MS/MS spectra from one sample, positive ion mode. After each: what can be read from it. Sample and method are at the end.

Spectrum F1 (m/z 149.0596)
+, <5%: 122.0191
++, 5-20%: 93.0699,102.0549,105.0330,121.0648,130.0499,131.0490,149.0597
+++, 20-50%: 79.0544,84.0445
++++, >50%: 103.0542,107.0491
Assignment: C9H9O2+; most likely C9H8O2 as [M+H]+. No structure assigned. It comes off at 0.6 min.
Assigned peaks: m/z 79.0544 C6H7+ | m/z 93.0699 C7H9+ | m/z 103.0542 C8H7+ | m/z 105.0330 C7H5O+ | m/z 107.0491 C7H7O+ | m/z 121.0648 C8H9O+ | m/z 131.0490 C9H7O+ | m/z 149.0597 C9H9O2+ precursor

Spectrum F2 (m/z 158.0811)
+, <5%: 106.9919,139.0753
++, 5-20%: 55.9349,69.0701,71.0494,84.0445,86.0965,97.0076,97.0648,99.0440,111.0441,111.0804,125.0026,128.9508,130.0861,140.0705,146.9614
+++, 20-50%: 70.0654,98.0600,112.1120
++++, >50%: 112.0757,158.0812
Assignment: C7H12NO3+; most likely C7H11NO3 as [M+H]+. No structure assigned. It comes off at 0.6 min.
Assigned peaks: m/z 69.0701 C5H9+ | m/z 70.0654 C4H8N+ | m/z 71.0494 C4H7O+ | m/z 84.0445 C4H6NO+ | m/z 86.0965 C5H12N+ | m/z 97.0648 C6H9O+ | m/z 98.0600 C5H8NO+ | m/z 99.0440 C5H7O2+ | m/z 111.0441 C6H7O2+ | m/z 112.0757 C6H10NO+ | m/z 130.0861 C6H12NO2+ | m/z 140.0705 C7H10NO2+ | m/z 158.0812 C7H12NO3+ precursor
Structure candidates for C7H11NO3 [M+H]+, most likely first: N-acetylproline, CC(=O)N1CCCC1C(=O)O: 6% | 2-acetamidopent-2-enoic acid, CCC=C(NC(C)=O)C(=O)O: 4% | not listed: 90%

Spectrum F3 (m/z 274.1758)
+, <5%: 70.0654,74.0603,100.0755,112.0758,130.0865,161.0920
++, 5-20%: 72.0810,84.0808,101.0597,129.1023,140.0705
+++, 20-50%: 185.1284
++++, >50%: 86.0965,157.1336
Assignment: C12H24N3O4+; most likely C12H23N3O4 as [M+H]+. No structure assigned. Likely class: Polypeptides. It comes off at 0.6 min.
Assigned peaks: m/z 70.0654 C4H8N+ | m/z 72.0810 C4H10N+ | m/z 74.0603 C3H8NO+ | m/z 84.0808 C5H10N+ | m/z 86.0965 C5H12N+ | m/z 100.0755 C5H10NO+ | m/z 101.0597 C5H9O2+ | m/z 112.0758 C6H10NO+ | m/z 129.1023 C6H13N2O+ | m/z 130.0865 C6H12NO2+ | m/z 140.0705 C7H10NO2+ | m/z 157.1336 C8H17N2O+ | m/z 161.0920 C6H13N2O3+ | m/z 185.1284 C9H17N2O2+
Structure candidates for C12H23N3O4 [M+H]+, most likely first: Ile-Ala-Ala, CCC(C)C(N)C(=O)NC(C)C(=O)NC(C)C(=O)O: 15% | Leu-Ala-Ala, CC(C)CC(N)C(=O)NC(C)C(=O)NC(C)C(=O)O: 11% | not listed: 74%

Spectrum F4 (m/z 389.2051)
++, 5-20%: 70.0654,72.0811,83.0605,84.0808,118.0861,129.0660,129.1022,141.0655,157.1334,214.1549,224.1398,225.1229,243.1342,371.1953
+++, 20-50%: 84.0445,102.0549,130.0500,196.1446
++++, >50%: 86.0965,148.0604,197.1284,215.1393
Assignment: C16H29N4O7+; most likely C16H28N4O7 as [M+H]+. No structure assigned. Likely class: Polypeptides. It comes off at 0.6 min.
Assigned peaks: m/z 70.0654 C4H8N+ | m/z 72.0811 C4H10N+ | m/z 83.0605 C4H7N2+ | m/z 84.0445 C4H6NO+ | m/z 84.0808 C5H10N+ | m/z 86.0965 C5H12N+ | m/z 102.0549 C4H8NO2+ | m/z 118.0861 C5H12NO2+ | m/z 129.0660 C5H9N2O2+ | m/z 129.1022 C6H13N2O+ | m/z 130.0500 C5H8NO3+ | m/z 141.0655 C6H9N2O2+ | m/z 148.0604 C5H10NO4+ | m/z 157.1334 C8H17N2O+ | m/z 196.1446 C10H18N3O+ | m/z 197.1284 C10H17N2O2+ | m/z 214.1549 C10H20N3O2+ | m/z 215.1393 C10H19N2O3+ | m/z 224.1398 C11H18N3O2+ | m/z 225.1229 C11H17N2O3+ | m/z 243.1342 C11H19N2O4+

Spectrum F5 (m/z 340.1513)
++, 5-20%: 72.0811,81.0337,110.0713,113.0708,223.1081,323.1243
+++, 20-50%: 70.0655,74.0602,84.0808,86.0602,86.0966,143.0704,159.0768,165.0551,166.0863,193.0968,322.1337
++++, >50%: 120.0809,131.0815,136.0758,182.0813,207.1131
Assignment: C15H22N3O6+; most likely C15H21N3O6 as [M+H]+. No structure assigned. It comes off at 0.6 min.
Assigned peaks: m/z 70.0655 C4H8N+ | m/z 72.0811 C4H10N+ | m/z 74.0602 C3H8NO+ | m/z 81.0337 C5H5O+ | m/z 84.0808 C5H10N+ | m/z 86.0602 C4H8NO+ | m/z 86.0966 C5H12N+ | m/z 110.0713 C5H8N3+ | m/z 113.0708 C5H9N2O+ | m/z 120.0809 C8H10N+ | m/z 131.0815 C5H11N2O2+ | m/z 136.0758 C8H10NO+ | m/z 143.0704 C7H11O3+ | m/z 159.0768 C6H11N2O3+ | m/z 165.0551 C9H9O3+ | m/z 166.0863 C9H12NO2+ | m/z 182.0813 C9H12NO3+ | m/z 193.0968 C10H13N2O2+ | m/z 207.1131 C11H15N2O2+ | m/z 223.1081 C11H15N2O3+ | m/z 323.1243 C15H19N2O6+
Structure candidates for C15H21N3O6 [M+H]+, most likely first: Ser-Ala-Tyr, CC(NC(=O)C(N)CO)C(=O)NC(Cc1ccc(O)cc1)C(=O)O: 15% | not listed: 85%

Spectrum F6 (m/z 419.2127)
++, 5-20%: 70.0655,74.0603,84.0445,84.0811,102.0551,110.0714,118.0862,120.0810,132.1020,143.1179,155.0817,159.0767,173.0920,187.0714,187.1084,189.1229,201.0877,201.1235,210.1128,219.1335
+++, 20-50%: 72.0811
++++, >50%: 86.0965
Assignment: C17H31N4O8+; most likely C17H30N4O8 as [M+H]+. No structure assigned. It comes off at 0.6 min.
Assigned peaks: m/z 70.0655 C4H8N+ | m/z 72.0811 C4H10N+ | m/z 74.0603 C3H8NO+ | m/z 84.0445 C4H6NO+ | m/z 84.0811 C5H10N+ | m/z 86.0965 C5H12N+ | m/z 102.0551 C4H8NO2+ | m/z 110.0714 C5H8N3+ | m/z 118.0862 C5H12NO2+ | m/z 120.0810 C8H10N+ | m/z 132.1020 C6H14NO2+ | m/z 143.1179 C7H15N2O+ | m/z 155.0817 C7H11N2O2+ | m/z 159.0767 C6H11N2O3+ | m/z 173.0920 C7H13N2O3+ | m/z 187.0714 C7H11N2O4+ | m/z 187.1084 C8H15N2O3+ | m/z 189.1229 C8H17N2O3+ | m/z 201.0877 C8H13N2O4+ | m/z 201.1235 C9H17N2O3+ | m/z 210.1128 C11H16NO3+ | m/z 219.1335 C9H19N2O4+

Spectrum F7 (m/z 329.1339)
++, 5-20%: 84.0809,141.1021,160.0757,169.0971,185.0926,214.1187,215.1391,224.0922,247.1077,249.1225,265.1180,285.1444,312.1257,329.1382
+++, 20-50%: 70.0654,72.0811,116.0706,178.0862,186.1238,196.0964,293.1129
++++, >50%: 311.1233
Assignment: C14H21N2O7+; most likely C14H20N2O7 as [M+H]+. No structure assigned. It comes off at 0.6 min.
Assigned peaks: m/z 70.0654 C4H8N+ | m/z 72.0811 C4H10N+ | m/z 84.0809 C5H10N+ | m/z 116.0706 C5H10NO2+ | m/z 141.1021 C7H13N2O+ | m/z 160.0757 C10H10NO+ | m/z 169.0971 C8H13N2O2+ | m/z 178.0862 C10H12NO2+ | m/z 185.0926 C8H13N2O3+ | m/z 196.0964 C10H14NO3+ | m/z 215.1391 C10H19N2O3+ | m/z 224.0922 C11H14NO4+ | m/z 247.1077 C13H15N2O3+ | m/z 249.1225 C13H17N2O3+ | m/z 265.1180 C13H17N2O4+ | m/z 285.1444 C13H21N2O5+ | m/z 293.1129 C14H17N2O5+ | m/z 311.1233 C14H19N2O6+ | m/z 329.1382 C14H21N2O7+ precursor

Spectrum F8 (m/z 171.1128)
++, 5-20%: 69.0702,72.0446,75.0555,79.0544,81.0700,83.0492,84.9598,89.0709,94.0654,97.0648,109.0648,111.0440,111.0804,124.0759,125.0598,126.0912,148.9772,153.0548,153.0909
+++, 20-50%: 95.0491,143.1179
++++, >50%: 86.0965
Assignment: C8H15N2O2+; most likely C8H14N2O2 as [M+H]+. No structure assigned. It comes off at 0.6 min.
Assigned peaks: m/z 69.0702 C5H9+ | m/z 72.0446 C3H6NO+ | m/z 75.0555 C2H7N2O+ | m/z 79.0544 C6H7+ | m/z 81.0700 C6H9+ | m/z 83.0492 C5H7O+ | m/z 86.0965 C5H12N+ | m/z 89.0709 C3H9N2O+ | m/z 94.0654 C6H8N+ | m/z 95.0491 C6H7O+ | m/z 97.0648 C6H9O+ | m/z 109.0648 C7H9O+ | m/z 111.0440 C6H7O2+ | m/z 111.0804 C7H11O+ | m/z 124.0759 C7H10NO+ | m/z 125.0598 C7H9O2+ | m/z 126.0912 C7H12NO+ | m/z 143.1179 C7H15N2O+

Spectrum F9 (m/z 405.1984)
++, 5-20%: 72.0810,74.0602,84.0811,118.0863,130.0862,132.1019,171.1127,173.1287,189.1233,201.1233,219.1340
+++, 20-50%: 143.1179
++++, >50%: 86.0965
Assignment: C16H29N4O8+; most likely C16H28N4O8 as [M+H]+. No structure assigned. Likely class: Polypeptides. It comes off at 0.6 min.
Assigned peaks: m/z 72.0810 C4H10N+ | m/z 74.0602 C3H8NO+ | m/z 84.0811 C5H10N+ | m/z 86.0965 C5H12N+ | m/z 118.0863 C5H12NO2+ | m/z 130.0862 C6H12NO2+ | m/z 132.1019 C6H14NO2+ | m/z 143.1179 C7H15N2O+ | m/z 171.1127 C8H15N2O2+ | m/z 173.1287 C8H17N2O2+ | m/z 189.1233 C8H17N2O3+ | m/z 201.1233 C9H17N2O3+ | m/z 219.1340 C9H19N2O4+

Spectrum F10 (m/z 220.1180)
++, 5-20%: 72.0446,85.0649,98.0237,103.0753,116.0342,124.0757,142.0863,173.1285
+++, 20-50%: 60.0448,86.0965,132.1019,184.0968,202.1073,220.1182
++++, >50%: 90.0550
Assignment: C9H17NO5, [M+H]+: pantothenic acid or an isomer (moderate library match). CC(C)(CO)C(O)C(=O)NCCC(=O)O. It comes off at 0.6 min.
Assigned peaks: m/z 72.0446 C3H6NO+ | m/z 85.0649 C5H9O+ | m/z 86.0965 C5H12N+ | m/z 90.0550 C3H8NO2+ | m/z 98.0237 C4H4NO2+ | m/z 103.0753 C5H11O2+ | m/z 116.0342 C4H6NO3+ | m/z 124.0757 C7H10NO+ | m/z 142.0863 C7H12NO2+ | m/z 184.0968 C9H14NO3+ | m/z 202.1073 C9H16NO4+ | m/z 220.1182 C9H18NO5+ precursor

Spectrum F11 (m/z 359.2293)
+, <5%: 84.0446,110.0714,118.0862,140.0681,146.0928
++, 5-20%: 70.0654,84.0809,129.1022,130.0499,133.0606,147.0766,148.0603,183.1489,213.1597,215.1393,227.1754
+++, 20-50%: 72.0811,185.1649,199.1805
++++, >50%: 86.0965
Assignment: C16H31N4O5+; most likely C16H30N4O5 as [M+H]+. No structure assigned. It comes off at 0.6 min.
Assigned peaks: m/z 70.0654 C4H8N+ | m/z 72.0811 C4H10N+ | m/z 84.0446 C4H6NO+ | m/z 84.0809 C5H10N+ | m/z 86.0965 C5H12N+ | m/z 110.0714 C5H8N3+ | m/z 118.0862 C5H12NO2+ | m/z 129.1022 C6H13N2O+ | m/z 130.0499 C5H8NO3+ | m/z 133.0606 C4H9N2O3+ | m/z 146.0928 C5H12N3O2+ | m/z 147.0766 C5H11N2O3+ | m/z 148.0603 C5H10NO4+ | m/z 183.1489 C10H19N2O+ | m/z 185.1649 C10H21N2O+ | m/z 199.1805 C11H23N2O+ | m/z 213.1597 C11H21N2O2+ | m/z 215.1393 C10H19N2O3+ | m/z 227.1754 C12H23N2O2+

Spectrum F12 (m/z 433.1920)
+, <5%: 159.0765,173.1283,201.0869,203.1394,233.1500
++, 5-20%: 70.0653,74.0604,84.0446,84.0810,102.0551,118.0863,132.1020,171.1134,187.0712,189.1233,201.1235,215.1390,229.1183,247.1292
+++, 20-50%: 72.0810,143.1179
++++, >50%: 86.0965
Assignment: C17H29N4O9+; most likely C17H28N4O9 as [M+H]+. No structure assigned. It comes off at 0.7 min.
Assigned peaks: m/z 70.0653 C4H8N+ | m/z 72.0810 C4H10N+ | m/z 74.0604 C3H8NO+ | m/z 84.0446 C4H6NO+ | m/z 84.0810 C5H10N+ | m/z 86.0965 C5H12N+ | m/z 102.0551 C4H8NO2+ | m/z 118.0863 C5H12NO2+ | m/z 132.1020 C6H14NO2+ | m/z 143.1179 C7H15N2O+ | m/z 159.0765 C6H11N2O3+ | m/z 171.1134 C8H15N2O2+ | m/z 173.1283 C8H17N2O2+ | m/z 187.0712 C7H11N2O4+ | m/z 189.1233 C8H17N2O3+ | m/z 201.0869 C8H13N2O4+ | m/z 201.1235 C9H17N2O3+ | m/z 203.1394 C9H19N2O3+ | m/z 215.1390 C10H19N2O3+ | m/z 229.1183 C10H17N2O4+ | m/z 233.1500 C10H21N2O4+ | m/z 247.1292 C10H19N2O5+

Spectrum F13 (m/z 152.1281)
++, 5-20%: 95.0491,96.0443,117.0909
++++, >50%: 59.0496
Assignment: C6H18NO3+; most likely C6H14O3 as [M+NH4]+. No structure assigned. Likely class: Organooxygen compounds. It comes off at 0.7 min.
Assigned peaks: m/z 59.0496 C3H7O+ | m/z 117.0909 C6H13O2+
Structure candidates for C6H14O3 [M+NH4]+, most likely first: poly(propylene glycol) macromolecule, CC(O)COC(C)CO: 11% | 1,1'-oxydi-2-propanol, CC(O)COCC(C)O: 7% | not listed: 82%

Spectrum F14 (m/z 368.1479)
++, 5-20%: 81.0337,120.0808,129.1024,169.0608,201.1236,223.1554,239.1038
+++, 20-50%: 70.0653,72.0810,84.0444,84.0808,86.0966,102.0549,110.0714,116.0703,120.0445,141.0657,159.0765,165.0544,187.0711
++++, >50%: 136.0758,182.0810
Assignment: C16H22N3O7+; most likely C16H21N3O7 as [M+H]+. No structure assigned. It comes off at 0.7 min.
Assigned peaks: m/z 70.0653 C4H8N+ | m/z 72.0810 C4H10N+ | m/z 81.0337 C5H5O+ | m/z 84.0444 C4H6NO+ | m/z 84.0808 C5H10N+ | m/z 86.0966 C5H12N+ | m/z 102.0549 C4H8NO2+ | m/z 110.0714 C5H8N3+ | m/z 116.0703 C5H10NO2+ | m/z 120.0445 C7H6NO+ | m/z 120.0808 C8H10N+ | m/z 129.1024 C6H13N2O+ | m/z 136.0758 C8H10NO+ | m/z 141.0657 C6H9N2O2+ | m/z 159.0765 C6H11N2O3+ | m/z 165.0544 C9H9O3+ | m/z 169.0608 C7H9N2O3+ | m/z 182.0810 C9H12NO3+ | m/z 187.0711 C7H11N2O4+ | m/z 201.1236 C9H17N2O3+ | m/z 239.1038 C11H15N2O4+

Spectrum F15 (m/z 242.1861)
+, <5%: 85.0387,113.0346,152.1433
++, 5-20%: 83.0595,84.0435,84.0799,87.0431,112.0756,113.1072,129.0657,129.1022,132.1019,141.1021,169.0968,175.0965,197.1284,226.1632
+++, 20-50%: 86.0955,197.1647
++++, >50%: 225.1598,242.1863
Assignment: C12H24N3O2+; most likely C12H23N3O2 as [M+H]+. No structure assigned. It comes off at 0.7 min.
Assigned peaks: m/z 83.0595 C4H7N2+ | m/z 84.0435 C4H6NO+ | m/z 84.0799 C5H10N+ | m/z 85.0387 C3H5N2O+ | m/z 86.0955 C5H12N+ | m/z 112.0756 C6H10NO+ | m/z 113.0346 C4H5N2O2+ | m/z 113.1072 C6H13N2+ | m/z 129.0657 C5H9N2O2+ | m/z 129.1022 C6H13N2O+ | m/z 132.1019 C6H14NO2+ | m/z 141.1021 C7H13N2O+ | m/z 152.1433 C10H18N+ | m/z 169.0968 C8H13N2O2+ | m/z 197.1284 C10H17N2O2+ | m/z 197.1647 C11H21N2O+ | m/z 225.1598 C12H21N2O2+ | m/z 242.1863 C12H24N3O2+ precursor
Structure candidates for C12H23N3O2 [M+H]+, most likely first: 3-(4-aminobutyl)-6-(2-methylpropyl)piperazine-2,5-dione, CC(C)CC1NC(=O)C(CCCCN)NC1=O: 40% | 3-(4-aminobutyl)-6-[(2S)-butan-2-yl]piperazine-2,5-dione, CCC(C)C1NC(=O)C(CCCCN)NC1=O (in silico): 10% | not listed: 50%

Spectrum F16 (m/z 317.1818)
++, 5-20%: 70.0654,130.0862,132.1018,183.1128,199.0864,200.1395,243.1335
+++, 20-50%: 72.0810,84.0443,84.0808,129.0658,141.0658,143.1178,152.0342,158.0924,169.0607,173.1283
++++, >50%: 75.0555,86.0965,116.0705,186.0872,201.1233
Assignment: C13H25N4O5+; most likely C13H24N4O5 as [M+H]+. No structure assigned. It comes off at 0.7 min.
Assigned peaks: m/z 70.0654 C4H8N+ | m/z 72.0810 C4H10N+ | m/z 75.0555 C2H7N2O+ | m/z 84.0443 C4H6NO+ | m/z 84.0808 C5H10N+ | m/z 86.0965 C5H12N+ | m/z 116.0705 C5H10NO2+ | m/z 129.0658 C5H9N2O2+ | m/z 130.0862 C6H12NO2+ | m/z 132.1018 C6H14NO2+ | m/z 141.0658 C6H9N2O2+ | m/z 143.1178 C7H15N2O+ | m/z 152.0342 C7H6NO3+ | m/z 158.0924 C6H12N3O2+ | m/z 169.0607 C7H9N2O3+ | m/z 173.1283 C8H17N2O2+ | m/z 183.1128 C9H15N2O2+ | m/z 186.0872 C7H12N3O3+ | m/z 199.0864 C12H11N2O+ | m/z 200.1395 C9H18N3O2+ | m/z 201.1233 C9H17N2O3+ | m/z 243.1335 C11H19N2O4+

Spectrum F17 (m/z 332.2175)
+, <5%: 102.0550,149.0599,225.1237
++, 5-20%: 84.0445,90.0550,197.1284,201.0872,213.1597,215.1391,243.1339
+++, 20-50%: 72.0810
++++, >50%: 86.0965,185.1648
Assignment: C15H30N3O5+; most likely C15H29N3O5 as [M+H]+. No structure assigned. It comes off at 0.7 min.
Assigned peaks: m/z 72.0810 C4H10N+ | m/z 84.0445 C4H6NO+ | m/z 86.0965 C5H12N+ | m/z 90.0550 C3H8NO2+ | m/z 102.0550 C4H8NO2+ | m/z 149.0599 C9H9O2+ | m/z 185.1648 C10H21N2O+ | m/z 197.1284 C10H17N2O2+ | m/z 201.0872 C8H13N2O4+ | m/z 213.1597 C11H21N2O2+ | m/z 215.1391 C10H19N2O3+ | m/z 243.1339 C11H19N2O4+
Structure candidates for C15H29N3O5 [M+H]+, most likely first: Leu-Val-Thr, CC(C)CC(N)C(=O)NC(C(=O)NC(C(=O)O)C(C)O)C(C)C: 9% | Val-Leu-Thr, CC(C)CC(NC(=O)C(N)C(C)C)C(=O)NC(C(=O)O)C(C)O: 5% | Ile-Val-Thr, CCC(C)C(N)C(=O)NC(C(=O)NC(C(=O)O)C(C)O)C(C)C: 4% | not listed: 82%

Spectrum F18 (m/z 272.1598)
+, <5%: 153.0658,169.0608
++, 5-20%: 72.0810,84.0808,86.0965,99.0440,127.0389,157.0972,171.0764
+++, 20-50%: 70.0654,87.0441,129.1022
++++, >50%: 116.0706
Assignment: C12H22N3O4+; most likely C12H21N3O4 as [M+H]+. No structure assigned. It comes off at 0.7 min.
Assigned peaks: m/z 70.0654 C4H8N+ | m/z 72.0810 C4H10N+ | m/z 84.0808 C5H10N+ | m/z 86.0965 C5H12N+ | m/z 87.0441 C4H7O2+ | m/z 99.0440 C5H7O2+ | m/z 116.0706 C5H10NO2+ | m/z 127.0389 C6H7O3+ | m/z 129.1022 C6H13N2O+ | m/z 153.0658 C7H9N2O2+ | m/z 157.0972 C7H13N2O2+ | m/z 169.0608 C7H9N2O3+ | m/z 171.0764 C7H11N2O3+
Structure candidates for C12H21N3O4 [M+H]+, most likely first: Val-Gly-Pro, CC(C)C(N)C(=O)NCC(=O)N1CCCC1C(=O)O: 8% | Gly-Val-Pro, CC(C)C(NC(=O)CN)C(=O)N1CCCC1C(=O)O: 8% | not listed: 84%

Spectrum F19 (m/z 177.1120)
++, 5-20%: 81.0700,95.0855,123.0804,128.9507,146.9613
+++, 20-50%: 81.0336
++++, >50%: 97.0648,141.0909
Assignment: C8H17O4+; most likely C8H16O4 as [M+H]+. No structure assigned. It comes off at 0.7 min.
Assigned peaks: m/z 81.0336 C5H5O+ | m/z 81.0700 C6H9+ | m/z 95.0855 C7H11+ | m/z 97.0648 C6H9O+ | m/z 123.0804 C8H11O+ | m/z 141.0909 C8H13O2+
Structure candidates for C8H16O4 [M+H]+, most likely first: CC(O)C1(O)CCC(O)OC1C (in silico): 18% | 2,3-Dihydropyrenophorolic acid, CC(O)CCC(O)CCC(=O)O: 4% | not listed: 78%

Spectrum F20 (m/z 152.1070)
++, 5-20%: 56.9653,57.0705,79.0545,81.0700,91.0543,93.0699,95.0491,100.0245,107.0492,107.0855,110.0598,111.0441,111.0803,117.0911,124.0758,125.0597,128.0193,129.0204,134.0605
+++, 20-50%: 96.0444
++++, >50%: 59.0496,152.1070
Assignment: The ion is C9H14NO+. It comes off at 0.7 min.
Assigned peaks: m/z 57.0705 C4H9+ | m/z 59.0496 C3H7O+ | m/z 79.0545 C6H7+ | m/z 81.0700 C6H9+ | m/z 91.0543 C7H7+ | m/z 93.0699 C7H9+ | m/z 95.0491 C6H7O+ | m/z 96.0444 C5H6NO+ | m/z 107.0492 C7H7O+ | m/z 107.0855 C8H11+ | m/z 110.0598 C6H8NO+ | m/z 111.0803 C7H11O+ | m/z 124.0758 C7H10NO+ | m/z 152.1070 C9H14NO+ precursor

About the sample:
Organism or sample type: Homo sapiens
MS platform: Q Exactive
Study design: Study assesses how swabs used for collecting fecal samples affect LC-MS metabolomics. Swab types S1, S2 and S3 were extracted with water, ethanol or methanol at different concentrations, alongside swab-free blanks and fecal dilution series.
Material: feces
Method: C18 RP-UHPLC Q Exactive positive
Dose: 20 mg feces
Title: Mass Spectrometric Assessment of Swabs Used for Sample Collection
